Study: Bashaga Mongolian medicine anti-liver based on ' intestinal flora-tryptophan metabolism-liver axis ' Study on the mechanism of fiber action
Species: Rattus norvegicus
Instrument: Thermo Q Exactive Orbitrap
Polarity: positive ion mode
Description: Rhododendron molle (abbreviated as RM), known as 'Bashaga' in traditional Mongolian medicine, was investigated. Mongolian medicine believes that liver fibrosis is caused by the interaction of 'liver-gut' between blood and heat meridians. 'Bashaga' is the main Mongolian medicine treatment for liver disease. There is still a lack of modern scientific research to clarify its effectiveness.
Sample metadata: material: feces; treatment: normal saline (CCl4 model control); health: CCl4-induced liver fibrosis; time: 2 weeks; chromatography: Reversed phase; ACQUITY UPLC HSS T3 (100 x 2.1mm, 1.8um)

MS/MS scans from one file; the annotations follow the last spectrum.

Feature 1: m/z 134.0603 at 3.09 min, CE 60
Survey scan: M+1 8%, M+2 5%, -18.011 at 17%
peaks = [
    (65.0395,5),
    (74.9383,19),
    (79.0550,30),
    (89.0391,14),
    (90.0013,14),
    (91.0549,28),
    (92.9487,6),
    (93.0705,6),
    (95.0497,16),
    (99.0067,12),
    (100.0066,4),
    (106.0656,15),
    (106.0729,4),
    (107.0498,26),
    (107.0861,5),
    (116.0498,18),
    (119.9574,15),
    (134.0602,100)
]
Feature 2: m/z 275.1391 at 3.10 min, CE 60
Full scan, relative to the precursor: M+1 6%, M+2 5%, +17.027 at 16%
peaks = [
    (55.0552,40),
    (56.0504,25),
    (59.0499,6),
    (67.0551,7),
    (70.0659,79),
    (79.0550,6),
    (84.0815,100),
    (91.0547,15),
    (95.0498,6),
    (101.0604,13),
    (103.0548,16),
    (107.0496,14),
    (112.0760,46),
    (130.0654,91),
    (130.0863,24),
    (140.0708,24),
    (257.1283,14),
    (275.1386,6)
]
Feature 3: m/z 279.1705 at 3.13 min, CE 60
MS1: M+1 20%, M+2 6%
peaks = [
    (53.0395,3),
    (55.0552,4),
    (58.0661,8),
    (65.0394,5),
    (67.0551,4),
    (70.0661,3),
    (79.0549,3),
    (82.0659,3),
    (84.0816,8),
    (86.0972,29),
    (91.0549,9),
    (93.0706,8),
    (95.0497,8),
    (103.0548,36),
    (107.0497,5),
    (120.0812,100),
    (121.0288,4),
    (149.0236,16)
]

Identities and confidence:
1 (134.0603): Composition C8H8NO+; not identified further.
Annotated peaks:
134.0602 = precursor
116.0498 = C8H6N+ (loss of H2O)
107.0498 = C7H7O+ (loss of HCN)
106.0656 = C7H8N+ (loss of CO)
95.0497 = C6H7O+ (loss of C2HN)
91.0549 = C7H7+ (loss of HNCO)
89.0391 = C7H5+ (loss of CH3NO)
79.0550 = C6H7+ (loss of C2HNO)
65.0395 = C5H5+ (loss of C3H3NO)
Ranked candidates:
0.06 1,2,3,6-Tetrahydrophthalimide, O=C1NC(=O)C2CC=CCC12 as [M+H-H2O]+
0.06 Mandelonitrile, N#CC(O)c1ccccc1 as [M+H]+
0.88 none of these
2 (275.1391): C15H19N2O3+; most likely C15H18N2O3 as [M+H]+. No structure assigned. Likely class: Indoles and derivatives.
Annotated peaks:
275.1386 = precursor
140.0708 = C7H10NO2+ (loss of C8H9NO)
130.0863 = C6H12NO2+ (loss of C9H7NO)
130.0654 = C9H8N+ (loss of C6H11NO3)
112.0760 = C6H10NO+ (loss of C9H9NO2)
107.0496 = C7H7O+ (loss of C8H12N2O2)
103.0548 = C8H7+ (loss of C7H12N2O3)
101.0604 = C5H9O2+ (loss of C10H10N2O)
95.0498 = C6H7O+ (loss of C9H12N2O2)
91.0547 = C7H7+ (loss of C8H12N2O3)
84.0815 = C5H10N+ (loss of C10H9NO3)
79.0550 = C6H7+ (loss of C9H12N2O3)
70.0659 = C4H8N+
67.0551 = C5H7+
59.0499 = C3H7O+
56.0504 = C3H6N+
55.0552 = C4H7+
Ranked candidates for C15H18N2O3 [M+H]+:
0.22 O=C(O)CCCCNCC(=O)c1c[nH]c2ccccc12 (in silico)
0.78 none of these
3 (279.1705): [M+H]+ of C15H22N2O3. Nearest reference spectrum H-Leu-Phe-OH, c1ccc(CC(NC(=O)C(N)CC(C)C)C(=O)O)cc1; the fit is partial, so an isomer is as likely. Could also be Phenylalanylisoleucine (CCC(C)C(NC(=O)C(N)Cc1ccccc1)C(=O)O).
Annotated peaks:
149.0236 = C8H5O3+ (loss of C7H18N2)
121.0288 = C7H5O2+ (loss of C8H18N2O)
120.0812 = C8H10N+ (loss of C7H13NO3)
107.0497 = C7H7O+ (loss of C8H16N2O2)
103.0548 = C8H7+ (loss of C7H16N2O3)
95.0497 = C6H7O+ (loss of C9H16N2O2)
93.0706 = C7H9+ (loss of C8H14N2O3)
91.0549 = C7H7+ (loss of C8H16N2O3)
86.0972 = C5H12N+ (loss of C10H11NO3)
79.0549 = C6H7+
65.0394 = C5H5+
53.0395 = C4H5+
